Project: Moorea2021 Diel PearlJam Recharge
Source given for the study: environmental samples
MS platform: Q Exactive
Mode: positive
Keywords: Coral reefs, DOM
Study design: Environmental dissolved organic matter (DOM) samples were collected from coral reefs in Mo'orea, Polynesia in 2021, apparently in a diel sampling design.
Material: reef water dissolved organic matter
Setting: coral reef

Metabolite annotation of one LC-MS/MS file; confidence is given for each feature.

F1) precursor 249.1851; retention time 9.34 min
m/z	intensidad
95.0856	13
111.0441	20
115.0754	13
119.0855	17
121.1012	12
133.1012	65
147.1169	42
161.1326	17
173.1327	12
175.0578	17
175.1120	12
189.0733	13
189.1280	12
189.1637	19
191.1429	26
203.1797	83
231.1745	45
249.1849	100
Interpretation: Ion C16H25O2+, likely [M+H]+ of C16H24O2; structure open.
Peak assignments: 249.1849: C16H25O2+ (precursor); 231.1745: C16H23O+ loss of H2O; 203.1797: C15H23+ loss of CH2O2; 191.1429: C13H19O+ loss of C3H6O; 189.1637: C14H21+ loss of C2H4O2; 189.1280: C13H17O+ loss of C3H8O; 175.1120: C12H15O+ loss of C4H10O; 173.1327: C13H17+ loss of C3H8O2; 161.1326: C12H17+ loss of C4H8O2; 147.1169: C11H15+; 133.1012: C10H13+; 121.1012: C9H13+; 119.0855: C9H11+; 115.0754: C6H11O2+; 111.0441: C6H7O2+; 95.0856: C7H11+

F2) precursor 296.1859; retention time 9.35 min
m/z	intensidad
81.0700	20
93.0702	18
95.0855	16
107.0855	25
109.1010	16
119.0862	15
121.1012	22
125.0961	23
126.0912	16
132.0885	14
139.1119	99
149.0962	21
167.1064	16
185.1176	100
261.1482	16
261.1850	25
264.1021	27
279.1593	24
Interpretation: Composition C16H26NO4+; not identified further.
Peak assignments: 279.1593: C16H23O4+ loss of NH3; 261.1482: C16H21O3+ loss of H2O + NH3; 185.1176: C10H17O3+; 167.1064: C10H15O2+; 149.0962: C10H13O+; 139.1119: C9H15O+; 125.0961: C8H13O+; 121.1012: C9H13+; 119.0862: C9H11+; 109.1010: C8H13+; 107.0855: C8H11+; 95.0855: C7H11+; 93.0702: C7H9+; 81.0700: C6H9+

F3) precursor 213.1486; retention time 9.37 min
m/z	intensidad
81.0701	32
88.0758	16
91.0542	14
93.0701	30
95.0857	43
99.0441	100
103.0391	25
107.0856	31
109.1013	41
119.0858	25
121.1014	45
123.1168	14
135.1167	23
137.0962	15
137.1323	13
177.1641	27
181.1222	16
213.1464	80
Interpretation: No confident match or formula.

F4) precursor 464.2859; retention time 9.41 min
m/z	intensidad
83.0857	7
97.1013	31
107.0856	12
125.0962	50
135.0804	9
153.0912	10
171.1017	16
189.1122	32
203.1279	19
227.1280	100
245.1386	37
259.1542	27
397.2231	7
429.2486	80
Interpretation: Ion C22H42NO9+, likely [M+NH4]+ of C22H38O9; structure open.
Candidates for C22H38O9 [M+NH4]+, with the chance of each: COC(=O)CCCCCCCC(=O)OCC(O)COC(=O)CCCCCCCC(=O)O (in silico) 5%; COC(=O)CCCCCCCC(=O)OC(CO)COC(=O)CCCCCCCC(=O)O (in silico) 4%; COC(=O)CCCCCCCC(=O)OCC(CO)OC(=O)CCCCCCCC(=O)O (in silico) 4%; not listed 87%
Peak assignments: 429.2486: C22H37O8+ loss of H2O + NH3; 397.2231: C21H33O7+ loss of CH9NO2; 259.1542: C13H23O5+; 245.1386: C12H21O5+; 227.1280: C12H19O4+; 203.1279: C10H19O4+; 189.1122: C9H17O4+; 171.1017: C9H15O3+; 153.0912: C9H13O2+; 135.0804: C9H11O+; 125.0962: C8H13O+; 107.0856: C8H11+; 97.1013: C7H13+; 83.0857: C6H11+

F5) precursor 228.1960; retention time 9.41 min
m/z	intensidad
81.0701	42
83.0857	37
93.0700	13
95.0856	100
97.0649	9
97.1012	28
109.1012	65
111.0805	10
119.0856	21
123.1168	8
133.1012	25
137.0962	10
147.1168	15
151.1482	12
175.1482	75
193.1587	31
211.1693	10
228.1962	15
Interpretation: Composition C13H26NO2+; not identified further. Class: Fatty Acyls.
Peak assignments: 228.1962: C13H26NO2+ (precursor); 211.1693: C13H23O2+ loss of NH3; 193.1587: C13H21O+ loss of H2O + NH3; 175.1482: C13H19+ loss of 2 H2O + NH3; 151.1482: C11H19+ loss of C2H7NO2; 147.1168: C11H15+ loss of C2H11NO2; 133.1012: C10H13+ loss of C3H13NO2; 123.1168: C9H15+; 119.0856: C9H11+; 111.0805: C7H11O+; 109.1012: C8H13+; 97.1012: C7H13+; 97.0649: C6H9O+; 95.0856: C7H11+; 93.0700: C7H9+; 83.0857: C6H11+; 81.0701: C6H9+

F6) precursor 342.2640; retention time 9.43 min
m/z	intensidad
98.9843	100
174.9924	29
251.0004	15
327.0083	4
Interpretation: Not annotated.

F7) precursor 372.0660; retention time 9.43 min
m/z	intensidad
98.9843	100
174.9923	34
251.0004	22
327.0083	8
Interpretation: Not annotated.

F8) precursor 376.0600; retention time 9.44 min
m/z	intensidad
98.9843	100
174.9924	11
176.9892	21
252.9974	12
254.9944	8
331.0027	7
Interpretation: Not annotated.

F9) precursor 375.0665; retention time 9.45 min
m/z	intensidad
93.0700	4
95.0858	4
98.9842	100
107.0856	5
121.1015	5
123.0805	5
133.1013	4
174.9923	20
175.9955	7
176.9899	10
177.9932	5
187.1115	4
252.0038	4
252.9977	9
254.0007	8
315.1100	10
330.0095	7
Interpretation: Not annotated.

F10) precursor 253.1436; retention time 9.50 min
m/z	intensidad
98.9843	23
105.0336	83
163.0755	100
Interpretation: Ion C14H21O4+, likely [M+H]+ of C14H20O4; structure open. Class: Benzene and substituted derivatives.
Peak assignments: 163.0755: C10H11O2+ loss of C4H10O2; 105.0336: C7H5O+

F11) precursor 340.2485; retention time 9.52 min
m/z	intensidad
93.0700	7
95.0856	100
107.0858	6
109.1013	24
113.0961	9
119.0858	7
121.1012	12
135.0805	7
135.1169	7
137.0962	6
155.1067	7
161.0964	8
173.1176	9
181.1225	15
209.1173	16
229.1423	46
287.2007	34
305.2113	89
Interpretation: Ion C19H34NO4+, likely [M+NH4]+ of C19H30O4; structure open.
Peak assignments: 305.2113: C19H29O3+ loss of H2O + NH3; 287.2007: C19H27O2+ loss of 2 H2O + NH3; 209.1173: C12H17O3+; 181.1225: C11H17O2+; 173.1176: C9H17O3+; 161.0964: C11H13O+; 155.1067: C9H15O2+; 137.0962: C9H13O+; 135.1169: C10H15+; 135.0805: C9H11O+; 121.1012: C9H13+; 119.0858: C9H11+; 113.0961: C7H13O+; 109.1013: C8H13+; 107.0858: C8H11+; 95.0856: C7H11+; 93.0700: C7H9+

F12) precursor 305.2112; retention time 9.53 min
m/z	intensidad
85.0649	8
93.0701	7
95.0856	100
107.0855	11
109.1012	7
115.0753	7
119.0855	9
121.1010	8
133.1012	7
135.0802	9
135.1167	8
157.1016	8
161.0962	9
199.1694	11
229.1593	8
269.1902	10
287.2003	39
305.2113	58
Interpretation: Composition C19H29O3+; not identified further.
Peak assignments: 305.2113: C19H29O3+ (precursor); 287.2003: C19H27O2+ loss of H2O; 269.1902: C19H25O+ loss of 2 H2O; 229.1593: C16H21O+ loss of C3H8O2; 199.1694: C12H23O2+; 161.0962: C11H13O+; 157.1016: C12H13+; 135.1167: C10H15+; 135.0802: C9H11O+; 133.1012: C10H13+; 121.1010: C9H13+; 119.0855: C9H11+; 115.0753: C6H11O2+; 109.1012: C8H13+; 107.0855: C8H11+; 95.0856: C7H11+; 93.0701: C7H9+; 85.0649: C5H9O+

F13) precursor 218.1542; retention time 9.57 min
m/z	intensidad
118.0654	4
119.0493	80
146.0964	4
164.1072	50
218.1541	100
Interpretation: Ion C14H20NO+, likely [M+H]+ of C14H19NO; structure open. Class: Benzene and substituted derivatives.
Peak assignments: 218.1541: C14H20NO+ (precursor); 164.1072: C10H14NO+ loss of C4H6; 146.0964: C10H12N+ loss of C4H8O; 119.0493: C8H7O+ loss of C6H13N; 118.0654: C8H8N+

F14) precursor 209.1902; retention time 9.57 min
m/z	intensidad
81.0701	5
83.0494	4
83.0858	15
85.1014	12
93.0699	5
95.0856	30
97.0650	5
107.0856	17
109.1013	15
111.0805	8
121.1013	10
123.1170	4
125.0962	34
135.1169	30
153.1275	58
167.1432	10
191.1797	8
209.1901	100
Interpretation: Composition C14H25O+; not identified further.
Candidates for C14H26O2 [M+H-H2O]+, with the chance of each: 2,4,7,9-Tetramethyl-5-decyne-4,7-diol, CC(C)CC(C)(O)C#CC(C)(O)CC(C)C 30%; not listed 70%
Peak assignments: 209.1901: C14H25O+ (precursor); 191.1797: C14H23+ loss of H2O; 167.1432: C11H19O+ loss of C3H6; 153.1275: C10H17O+ loss of C4H8; 135.1169: C10H15+ loss of C4H10O; 125.0962: C8H13O+ loss of C6H12; 123.1170: C9H15+ loss of C5H10O; 121.1013: C9H13+ loss of C5H12O; 111.0805: C7H11O+ loss of C7H14; 109.1013: C8H13+; 107.0856: C8H11+; 97.0650: C6H9O+; 95.0856: C7H11+; 93.0699: C7H9+; 85.1014: C6H13+; 83.0858: C6H11+; 83.0494: C5H7O+; 81.0701: C6H9+

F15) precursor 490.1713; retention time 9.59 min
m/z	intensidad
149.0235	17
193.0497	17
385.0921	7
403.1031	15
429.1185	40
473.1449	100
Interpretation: Ion C24H28NO10+, likely [M+NH4]+ of C24H24O10; structure open. Class: Carboxylic acids and derivatives.
Candidates for C24H24O10 [M+NH4]+, with the chance of each: O=C1OCCOCCOC(=O)c2ccc(cc2)C(=O)OCCOCCOC(=O)c2ccc1cc2 22%; O=C1OCCOCCOC(=O)c2cccc(c2)C(=O)OCCOCCOC(=O)c2cccc1c2 13%; O=C1OCCOCCOC(=O)c2ccccc2C(=O)OCCOCCOC(=O)c2ccccc21 5%; not listed 60%
Peak assignments: 473.1449: C24H25O10+ loss of NH3; 429.1185: C22H21O9+ loss of C2H7NO; 403.1031: C20H19O9+ loss of C4H9NO; 385.0921: C20H17O8+; 193.0497: C10H9O4+; 149.0235: C8H5O3+

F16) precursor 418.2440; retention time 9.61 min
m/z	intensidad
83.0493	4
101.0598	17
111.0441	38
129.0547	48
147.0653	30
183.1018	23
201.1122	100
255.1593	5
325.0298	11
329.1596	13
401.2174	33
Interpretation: Composition C20H36NO8+; not identified further.
Peak assignments: 401.2174: C20H33O8+ loss of NH3; 329.1596: C16H25O7+ loss of C4H11NO; 255.1593: C14H23O4+; 201.1122: C10H17O4+; 183.1018: C10H15O3+; 147.0653: C6H11O4+; 129.0547: C6H9O3+; 111.0441: C6H7O2+; 101.0598: C5H9O2+; 83.0493: C5H7O+

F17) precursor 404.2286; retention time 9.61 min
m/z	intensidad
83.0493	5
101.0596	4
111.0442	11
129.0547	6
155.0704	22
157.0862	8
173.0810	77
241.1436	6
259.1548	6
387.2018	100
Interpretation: Ion C19H34NO8+, likely [M+NH4]+ of C19H30O8; structure open. Class: Carboxylic acids and derivatives.
Candidates for C19H30O8 [M+NH4]+, with the chance of each: CC1(C)COC(=O)CCCCC(=O)OCCOC(=O)CCCCC(=O)OC1 43%; not listed 57%
Peak assignments: 387.2018: C19H31O8+ loss of NH3; 259.1548: C13H23O5+; 241.1436: C13H21O4+; 173.0810: C8H13O4+; 157.0862: C8H13O3+; 155.0704: C8H11O3+; 129.0547: C6H9O3+; 111.0442: C6H7O2+; 101.0596: C5H9O2+; 83.0493: C5H7O+

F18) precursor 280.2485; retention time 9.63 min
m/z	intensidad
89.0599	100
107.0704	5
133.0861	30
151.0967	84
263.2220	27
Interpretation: Ion C14H34NO4+, likely [M+NH4]+ of C14H30O4; structure open. Class: Organooxygen compounds.
Candidates for C14H30O4 [M+NH4]+, with the chance of each: 2-[2-(2-octoxyethoxy)ethoxy]ethanol, CCCCCCCCOCCOCCOCCO 43%; not listed 57%
Peak assignments: 263.2220: C14H31O4+ loss of NH3; 151.0967: C6H15O4+; 107.0704: C4H11O3+

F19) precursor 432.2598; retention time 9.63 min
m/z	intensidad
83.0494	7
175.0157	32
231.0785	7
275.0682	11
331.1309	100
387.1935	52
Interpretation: Unknown.

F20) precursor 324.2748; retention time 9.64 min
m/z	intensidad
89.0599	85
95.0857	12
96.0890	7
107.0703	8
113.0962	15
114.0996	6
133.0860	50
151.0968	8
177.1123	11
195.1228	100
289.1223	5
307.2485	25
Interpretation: Ion C16H38NO5+, likely [M+NH4]+ of C16H34O5; structure open. Class: Organooxygen compounds.
Candidates for C16H34O5 [M+NH4]+, with the chance of each: CCCCCCCCOCCOCCOCCOCCO 18%; not listed 82%
Peak assignments: 307.2485: C16H35O5+ loss of NH3; 195.1228: C8H19O5+; 177.1123: C8H17O4+; 151.0968: C6H15O4+; 133.0860: C6H13O3+; 113.0962: C7H13O+; 107.0703: C4H11O3+; 95.0857: C7H11+; 89.0599: C4H9O2+
